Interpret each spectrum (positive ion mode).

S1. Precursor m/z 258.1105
• 104.1072 — 100 C5H14NO+;
• 217.0688 — 43;
• 212.0078 — 11;
• 125.0001 — 9 C2H6O4P+;
• 193.9972 — 9;
• 258.1078 — 9 precursor;
• 184.0735 — 7 C5H15NO4P+;
• 86.0967 — 6 C5H12N+;
• 163.9866 — 5;
• 181.9972 — 3;
• 82.9451 — 2
Result: Composition C8H21NO6P+; not identified further. RT 0.6 min.

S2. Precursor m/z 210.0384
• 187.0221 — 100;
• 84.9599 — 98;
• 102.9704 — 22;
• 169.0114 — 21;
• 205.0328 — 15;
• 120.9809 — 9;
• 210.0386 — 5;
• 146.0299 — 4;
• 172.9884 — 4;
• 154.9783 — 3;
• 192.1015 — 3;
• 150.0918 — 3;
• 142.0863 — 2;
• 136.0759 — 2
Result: Unassigned. RT 0.7 min.

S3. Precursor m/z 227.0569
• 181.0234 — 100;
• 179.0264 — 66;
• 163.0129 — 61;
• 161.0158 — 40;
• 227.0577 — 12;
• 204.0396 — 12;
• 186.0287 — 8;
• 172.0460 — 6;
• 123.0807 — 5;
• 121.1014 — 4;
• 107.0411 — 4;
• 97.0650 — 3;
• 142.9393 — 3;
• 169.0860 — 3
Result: Unassigned. RT 0.7 min.

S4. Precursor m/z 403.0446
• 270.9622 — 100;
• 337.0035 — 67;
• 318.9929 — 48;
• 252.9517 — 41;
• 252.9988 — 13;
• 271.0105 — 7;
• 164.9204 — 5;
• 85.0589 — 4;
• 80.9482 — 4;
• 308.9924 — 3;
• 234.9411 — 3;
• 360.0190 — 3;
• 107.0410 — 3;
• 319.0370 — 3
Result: No annotation. RT 0.8 min.

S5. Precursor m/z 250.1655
• 250.1651 — 100 precursor;
• 87.0442 — 6 C4H7O2+;
• 158.1178 — 4 C8H16NO2+;
• 138.0556 — 2;
• 159.0652 — 2;
• 85.0286 — 2 C4H5O2+;
• 117.0546 — 2 C5H9O3+;
• 158.0813 — 1;
• 129.0548 — 1 C6H9O3+;
• 218.1023 — 1;
• 75.0444 — 1 C3H7O2+;
• 141.0547 — 1;
• 232.0973 — 1;
• 194.9986 — 1
Result: Composition C11H24NO5+; not identified further. This ion alone may not settle the call. RT 0.8 min.

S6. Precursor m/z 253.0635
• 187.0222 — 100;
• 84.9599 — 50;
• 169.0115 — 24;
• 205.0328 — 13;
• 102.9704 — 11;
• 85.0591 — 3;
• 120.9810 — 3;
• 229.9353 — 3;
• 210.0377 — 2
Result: No confident match or formula. RT 0.8 min.

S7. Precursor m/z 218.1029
• 138.0552 — 100 C7H8NO2+;
• 126.0551 — 24 C6H8NO2+;
• 168.0657 — 16 C8H10NO3+;
• 96.0444 — 11 C5H6NO+;
• 84.0446 — 10 C4H6NO+;
• 144.0658 — 9 C6H10NO3+;
• 98.0602 — 9 C5H8NO+;
• 85.0286 — 8 C4H5O2+;
• 140.0708 — 7 C7H10NO2+;
• 158.0817 — 7 C7H12NO3+;
• 218.1010 — 7 precursor;
• 200.0919 — 5 C9H14NO4+;
• 97.0285 — 5 C5H5O2+;
• 141.0546 — 4
Result: Composition C9H16NO5+; not identified further. RT 0.9 min.

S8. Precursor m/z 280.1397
• 248.1133 — 100 C10H18NO6+;
• 230.1027 — 38 C10H16NO5+;
• 170.0817 — 14 C8H12NO3+;
• 212.0919 — 14 C10H14NO4+;
• 126.0548 — 13 C6H8NO2+;
• 144.0659 — 13 C6H10NO3+;
• 262.1090 — 12;
• 152.0703 — 11 C8H10NO2+;
• 85.0285 — 11 C4H5O2+;
• 128.0708 — 10 C6H10NO2+;
• 86.0603 — 9 C4H8NO+;
• 104.0706 — 9 C4H10NO2+;
• 194.0817 — 9 C10H12NO3+;
• 83.0495 — 8 C5H7O+
Result: Composition C11H22NO7+; not identified further. Likely class: Organooxygen compounds. RT 0.9 min.

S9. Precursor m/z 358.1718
• 85.0287 — 100 C4H5O2+;
• 75.0445 — 81 C3H7O2+;
• 163.0606 — 54 C6H11O5+;
• 145.0499 — 50 C6H9O4+;
• 127.0392 — 47 C6H7O3+;
• 129.0549 — 37 C6H9O3+;
• 97.0286 — 32 C5H5O2+;
• 87.0444 — 24 C4H7O2+;
• 111.0444 — 23 C6H7O2+;
• 147.0655 — 22 C6H11O4+;
• 177.0759 — 19 C7H13O5+;
• 99.0442 — 18 C5H7O2+;
• 91.0392 — 17 C3H7O3+;
• 159.0652 — 16 C7H11O4+
Result: Ion C13H28NO10+, likely [M+NH4]+ of C13H24O10; structure open. Likely class: Organooxygen compounds. RT 1.0 min.

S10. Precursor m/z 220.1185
• 170.0815 — 100 C8H12NO3+;
• 128.0708 — 99 C6H10NO2+;
• 111.0443 — 77 C6H7O2+;
• 85.0287 — 56 C4H5O2+;
• 188.0921 — 51 C8H14NO4+;
• 126.0552 — 33 C6H8NO2+;
• 83.0495 — 31 C5H7O+;
• 84.0447 — 27 C4H6NO+;
• 110.0602 — 25 C6H8NO+;
• 129.0549 — 24 C6H9O3+;
• 146.0814 — 22 C6H12NO3+;
• 152.0708 — 17 C8H10NO2+;
• 86.0603 — 16 C4H8NO+;
• 188.1277 — 11
Result: Ion C9H18NO5+, likely [M+H]+ of C9H17NO5; structure open. RT 1.0 min.

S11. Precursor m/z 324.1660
• 292.1397 — 100 C12H22NO7+;
• 130.0865 — 43 C6H12NO2+;
• 116.0710 — 31 C5H10NO2+;
• 274.1292 — 31 C12H20NO6+;
• 146.0817 — 30 C6H12NO3+;
• 98.0603 — 17 C5H8NO+;
• 87.0444 — 15 C4H7O2+;
• 306.1047 — 13;
• 128.0712 — 12 C6H10NO2+;
• 190.1079 — 10 C8H16NO4+;
• 84.0447 — 10 C4H6NO+;
• 307.0943 — 10;
• 162.0764 — 8 C6H12NO4+;
• 256.1191 — 8 C12H18NO5+
Result: Ion C13H26NO8+, likely [M+H]+ of C13H25NO8; structure open. RT 1.0 min.

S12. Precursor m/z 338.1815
• 160.0972 — 100 C7H14NO3+;
• 306.1555 — 98 C13H24NO7+;
• 121.0287 — 49 C7H5O2+;
• 130.0869 — 47 C6H12NO2+;
• 288.1081 — 41;
• 181.0500 — 37 C9H9O4+;
• 98.0602 — 34 C5H8NO+;
• 320.1235 — 33;
• 321.1094 — 28;
• 174.1130 — 28 C8H16NO3+;
• 144.1023 — 25 C7H14NO2+;
• 118.0866 — 25 C5H12NO2+;
• 142.0863 — 23 C7H12NO2+;
• 126.0552 — 20 C6H8NO2+
Result: Ion C14H28NO8+, likely [M+H]+ of C14H27NO8; structure open. RT 1.1 min.

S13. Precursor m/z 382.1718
• 138.0552 — 100 C7H8NO2+;
• 204.0871 — 66 C8H14NO5+;
• 186.0765 — 46 C8H12NO4+;
• 126.0552 — 42 C6H8NO2+;
• 144.0658 — 41 C6H10NO3+;
• 168.0659 — 34 C8H10NO3+;
• 364.1051 — 11;
• 98.0600 — 10 C5H8NO+;
• 96.0444 — 9 C5H6NO+;
• 111.0445 — 8 C6H7O2+;
• 84.0447 — 7 C4H6NO+;
• 365.0970 — 6;
• 97.0287 — 6 C5H5O2+;
• 365.1382 — 6
Result: Ion C15H28NO10+, likely [M+H]+ of C15H27NO10; structure open. RT 1.1 min.

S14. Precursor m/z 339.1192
• 339.1197 — 100 precursor;
• 321.1091 — 57 C15H17N2O6+;
• 293.1135 — 18 C14H17N2O5+;
• 303.0979 — 17 C15H15N2O5+;
• 275.1023 — 16 C14H15N2O4+;
• 277.1188 — 11 C14H17N2O4+;
• 322.0957 — 11;
• 321.1456 — 10;
• 307.1590 — 10;
• 279.0984 — 9 C13H15N2O5+;
• 303.1334 — 8;
• 232.0975 — 7 C13H14NO3+;
• 259.1090 — 7 C14H15N2O3+;
• 304.0824 — 7 C15H14NO6+
Result: Ion C15H19N2O7+, likely [M+H]+ of C15H18N2O7; structure open. RT 1.1 min.

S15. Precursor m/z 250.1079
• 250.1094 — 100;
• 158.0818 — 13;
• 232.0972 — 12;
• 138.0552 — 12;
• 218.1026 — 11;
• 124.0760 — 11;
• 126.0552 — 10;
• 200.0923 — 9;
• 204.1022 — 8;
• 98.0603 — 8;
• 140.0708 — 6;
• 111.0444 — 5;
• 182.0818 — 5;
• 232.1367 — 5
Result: Unassigned. RT 1.2 min.

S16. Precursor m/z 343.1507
• 343.1512 — 100 precursor;
• 297.1451 — 11 C14H21N2O5+;
• 297.1087 — 10 C13H17N2O6+;
• 328.1274 — 8 C14H20N2O7+•;
• 310.1168 — 7 C14H18N2O6+•;
• 255.0983 — 7 C11H15N2O5+;
• 282.1219 — 6 C13H18N2O5+•;
• 283.1299 — 6 C13H19N2O5+;
• 253.1186 — 4 C12H17N2O4+;
• 325.1039 — 2;
• 251.1039 — 2 C12H15N2O4+;
• 311.1240 — 2 C14H19N2O6+;
• 193.0984 — 2 C10H13N2O2+;
• 326.0890 — 2
Result: Ion C15H23N2O7+, likely [M+H]+ of C15H22N2O7; structure open. RT 1.3 min.

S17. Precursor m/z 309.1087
• 309.1089 — 100 precursor;
• 291.0982 — 50 C14H15N2O5+;
• 291.1344 — 30;
• 273.0874 — 24 C14H13N2O4+;
• 263.1050 — 11;
• 292.0826 — 9 C14H14NO6+;
• 247.1093 — 6;
• 246.0764 — 5 C13H12NO4+;
• 273.1215 — 5;
• 245.0923 — 5 C13H13N2O3+;
• 263.1384 — 5;
• 265.1183 — 4 C13H17N2O4+;
• 264.0864 — 4 C13H14NO5+;
• 292.1242 — 4
Result: Composition C14H17N2O6+; not identified further. RT 1.6 min.

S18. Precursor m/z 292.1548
• 292.1558 — 100 precursor;
• 274.1451 — 6 C16H20NO3+;
• 274.1102 — 4;
• 246.1115 — 2;
• 162.0919 — 2 C10H12NO+;
• 246.1493 — 2 C15H20NO2+;
• 96.0810 — 1 C6H10N+;
• 275.1418 — 1;
• 122.0603 — 1 C7H8NO+;
• 257.1017 — 1;
• 275.1061 — 1;
• 111.0444 — 1 C6H7O2+;
• 239.0918 — 1;
• 232.1341 — 1 C14H18NO2+
Result: Composition C16H22NO4+; not identified further. RT 2.1 min.

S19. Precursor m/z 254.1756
• 254.1760 — 100 precursor;
• 87.0443 — 9 C4H7O2+;
• 236.1649 — 9 C14H22NO2+;
• 236.0917 — 7;
• 103.0392 — 6 C4H7O3+;
• 89.0600 — 4;
• 168.1388 — 3 C10H18NO+;
• 104.0425 — 3;
• 180.1389 — 3 C11H18NO+;
• 236.1283 — 3;
• 208.0974 — 3;
• 131.0709 — 2 C6H11O3+;
• 208.1334 — 2 C12H18NO2+;
• 190.0860 — 2
Result: Composition C14H24NO3+; not identified further. RT 2.3 min.

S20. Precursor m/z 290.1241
• 138.0553 — 100 C7H8NO2+;
• 144.0659 — 18 C6H10NO3+;
• 168.0658 — 18 C8H10NO3+;
• 126.0552 — 16 C6H8NO2+;
• 186.0766 — 12 C8H12NO4+;
• 98.0603 — 6 C5H8NO+;
• 96.0446 — 5 C5H6NO+;
• 84.0446 — 4 C4H6NO+;
• 109.0288 — 3;
• 272.1308 — 3;
• 255.0868 — 3;
• 246.1115 — 2;
• 127.0394 — 2;
• 99.0446 — 2
Result: Composition C12H20NO7+; not identified further. Likely class: Organooxygen compounds. RT 2.6 min.

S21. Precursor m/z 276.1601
• 276.1605 — 100 precursor;
• 113.0600 — 5 C6H9O2+;
• 258.1507 — 3;
• 85.0651 — 2 C5H9O+;
• 85.0287 — 2 C4H5O2+;
• 131.0708 — 2 C6H11O3+;
• 230.1175 — 2 C14H16NO2+;
• 223.0980 — 2;
• 181.0862 — 2 C10H13O3+;
• 241.1075 — 2;
• 101.0598 — 2 C5H9O2+;
• 108.0808 — 1 C7H10N+;
• 258.1143 — 1;
• 259.1153 — 1
Result: Composition C16H22NO3+; not identified further. RT 2.7 min.

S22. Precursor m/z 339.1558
• 339.1569 — 100 precursor;
• 321.1453 — 38 C16H21N2O5+;
• 321.1069 — 21;
• 307.1298 — 18 C15H19N2O5+;
• 303.1326 — 13;
• 322.1284 — 11 C16H20NO6+;
• 293.1482 — 8;
• 289.1194 — 8 C15H17N2O4+;
• 275.0972 — 8;
• 293.1119 — 7;
• 279.1346 — 6 C14H19N2O4+;
• 201.0908 — 6 C13H13O2+;
• 275.1325 — 6;
• 159.0803 — 5 C11H11O+
Result: Composition C16H23N2O6+; not identified further. RT 3.1 min.
Ranked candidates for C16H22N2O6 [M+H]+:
Pyriferine b, C=C1CCC(OC)C(=O)C1=C(O)C1(C)NC(=O)CCC(N)C(=O)O1 (0.13)
other (0.87)

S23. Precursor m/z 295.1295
• 120.0811 — 100 C8H10N+;
• 166.0867 — 67 C9H12NO2+;
• 295.1304 — 57 precursor;
• 150.0779 — 30;
• 277.1188 — 21;
• 84.0447 — 20 C4H6NO+;
• 250.1443 — 18;
• 278.1047 — 12;
• 186.0918 — 11 C12H12NO+;
• 232.0972 — 10 C13H14NO3+;
• 136.0760 — 10;
• 277.1551 — 9;
• 161.1079 — 9;
• 130.0503 — 8 C5H8NO3+
Result: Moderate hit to Glutamylphenylalanine, NC(CCC(=O)NC(Cc1ccccc1)C(=O)O)C(=O)O; C14H18N2O5 as [M+H]+. The formula is firmer than the structure. RT 3.1 min.

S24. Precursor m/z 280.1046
• 188.0571 — 100 C8H6N5O+;
• 280.1058 — 85 precursor;
• 220.0829 — 39 C9H10N5O2+;
• 136.0621 — 36 C5H6N5+;
• 262.1082 — 18;
• 206.0675 — 14 C8H8N5O2+;
• 113.0236 — 13 C5H5O3+;
• 248.0786 — 11 C10H10N5O3+;
• 262.1446 — 8;
• 234.1124 — 6;
• 148.0958 — 5;
• 248.1114 — 4;
• 160.0623 — 4 C7H6N5+;
• 91.0545 — 4
Result: Ion C11H14N5O4+, likely [M+H]+ of C11H13N5O4; structure open. Likely class: Carboxylic acids and derivatives. RT 3.2 min.
Ranked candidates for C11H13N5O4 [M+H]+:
COC(=O)CC(Nc1ncnc2nc[nH]c12)C(=O)OC (in silico) (0.17)
other (0.83)

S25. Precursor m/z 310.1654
• 310.1660 — 100 precursor;
• 88.0396 — 19 C3H6NO2+;
• 292.1193 — 15;
• 250.1446 — 13 C14H20NO3+;
• 192.1018 — 8 C11H14NO2+;
• 252.1236 — 7 C13H18NO4+;
• 165.0913 — 7 C10H13O2+;
• 149.0964 — 6 C10H13O+;
• 292.1575 — 5;
• 292.0829 — 5;
• 274.1089 — 5;
• 191.1071 — 5 C12H15O2+;
• 246.1127 — 5 C14H16NO3+;
• 264.1227 — 5 C14H18NO4+
Result: Composition C16H24NO5+; not identified further. RT 3.3 min.

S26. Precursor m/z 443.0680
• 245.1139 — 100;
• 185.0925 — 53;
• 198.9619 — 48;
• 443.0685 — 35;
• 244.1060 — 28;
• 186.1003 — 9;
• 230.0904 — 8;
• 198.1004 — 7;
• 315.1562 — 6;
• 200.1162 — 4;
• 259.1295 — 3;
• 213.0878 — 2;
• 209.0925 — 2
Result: No annotation. RT 3.3 min.

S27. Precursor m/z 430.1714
• 87.0443 — 100 C4H7O2+;
• 89.0600 — 30 C4H9O2+;
• 103.0392 — 28 C4H7O3+;
• 187.0971 — 28 C9H15O4+;
• 113.0599 — 24 C6H9O2+;
• 395.1352 — 24 C19H23O9+;
• 133.0862 — 18 C6H13O3+;
• 131.0705 — 18 C6H11O3+;
• 377.1237 — 17 C19H21O8+;
• 349.1294 — 17 C18H21O7+;
• 204.1247 — 11;
• 136.0620 — 11;
• 331.1129 — 10;
• 359.1131 — 10 C19H19O7+
Result: Composition C19H28NO10+; not identified further. RT 3.6 min.

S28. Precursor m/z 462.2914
• 89.0600 — 100 C4H9O2+;
• 133.0863 — 97 C6H13O3+;
• 445.2651 — 27 C19H41O11+;
• 145.0863 — 26 C7H13O3+;
• 101.0600 — 18 C5H9O2+;
• 177.1127 — 15 C8H17O4+;
• 87.0443 — 13 C4H7O2+;
• 189.1125 — 11 C9H17O4+;
• 195.1233 — 6 C8H19O5+;
• 251.1496 — 5 C11H23O6+;
• 239.1494 — 4;
• 151.0971 — 3;
• 381.1170 — 3;
• 409.1126 — 3
Result: Ion C19H44NO11+, likely [M+NH4]+ of C19H40O11; structure open. RT 3.6 min.

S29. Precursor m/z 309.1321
• 150.0778 — 100 C6H8N5+;
• 291.1331 — 7;
• 120.0810 — 5 C8H10N+;
• 292.1176 — 4;
• 277.1189 — 3;
• 166.0865 — 3;
• 259.1446 — 3;
• 124.0759 — 3;
• 291.1699 — 2;
• 245.1194 — 2;
• 273.1161 — 2;
• 203.1058 — 2
Result: Ion C12H17N6O4+, likely [M+H]+ of C12H16N6O4; structure open. RT 3.8 min.
Ranked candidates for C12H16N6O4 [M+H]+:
CNC(=O)C1OC(n2cnc3c(NC)ncnc32)C(O)C1O (0.27)
other (0.73)

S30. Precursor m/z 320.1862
• 320.1866 — 100 precursor;
• 302.1763 — 7 C18H24NO3+;
• 107.0493 — 6 C7H7O+;
• 302.1420 — 4;
• 187.1123 — 3 C13H15O+;
• 302.1051 — 2;
• 279.1342 — 2;
• 285.0972 — 2;
• 239.0919 — 2;
• 190.1226 — 2 C12H16NO+;
• 274.1819 — 2;
• 99.0444 — 2 C5H7O2+;
• 85.0653 — 2 C5H9O+;
• 274.1478 — 2
Result: Composition C18H26NO4+; not identified further. RT 3.9 min.

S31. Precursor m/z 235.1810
• 86.0967 — 100 C5H12N+;
• 235.1816 — 30 precursor;
• 203.1183 — 11;
• 189.0901 — 2;
• 93.0700 — 2
Result: Ion C14H23N2O+, likely [M+H]+ of C14H22N2O; structure open. RT 4.0 min.

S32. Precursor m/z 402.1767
• 89.0599 — 100 C4H9O2+;
• 133.0862 — 67 C6H13O3+;
• 367.1398 — 32 C18H23O8+;
• 349.1290 — 27 C18H21O7+;
• 321.1335 — 22 C17H21O6+;
• 303.1234 — 16 C17H19O5+;
• 367.1021 — 15;
• 177.1125 — 14 C8H17O4+;
• 87.0443 — 13 C4H7O2+;
• 385.1511 — 13 C18H25O9+;
• 331.1181 — 13 C18H19O6+;
• 385.2424 — 12;
• 275.1281 — 11 C16H19O4+;
• 339.1443 — 11 C17H23O7+
Result: Ion C18H28NO9+, likely [M+NH4]+ of C18H24O9; structure open. RT 4.0 min.

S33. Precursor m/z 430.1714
• 99.0443 — 100 C5H7O2+;
• 395.1327 — 86;
• 377.1240 — 60 C19H21O8+;
• 349.1287 — 59 C18H21O7+;
• 331.1184 — 42 C18H19O6+;
• 367.1399 — 42 C18H23O8+;
• 117.0549 — 40 C5H9O3+;
• 413.1424 — 39;
• 359.1127 — 37 C19H19O7+;
• 303.1237 — 34 C17H19O5+;
• 89.0600 — 31 C4H9O2+;
• 103.0393 — 31 C4H7O3+;
• 204.0691 — 27;
• 377.1682 — 27 C16H27NO9+•
Result: Composition C19H28NO10+; not identified further. RT 4.0 min.

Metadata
Source given for the study: environmental samples
MS platform: Q Exactive
Sample: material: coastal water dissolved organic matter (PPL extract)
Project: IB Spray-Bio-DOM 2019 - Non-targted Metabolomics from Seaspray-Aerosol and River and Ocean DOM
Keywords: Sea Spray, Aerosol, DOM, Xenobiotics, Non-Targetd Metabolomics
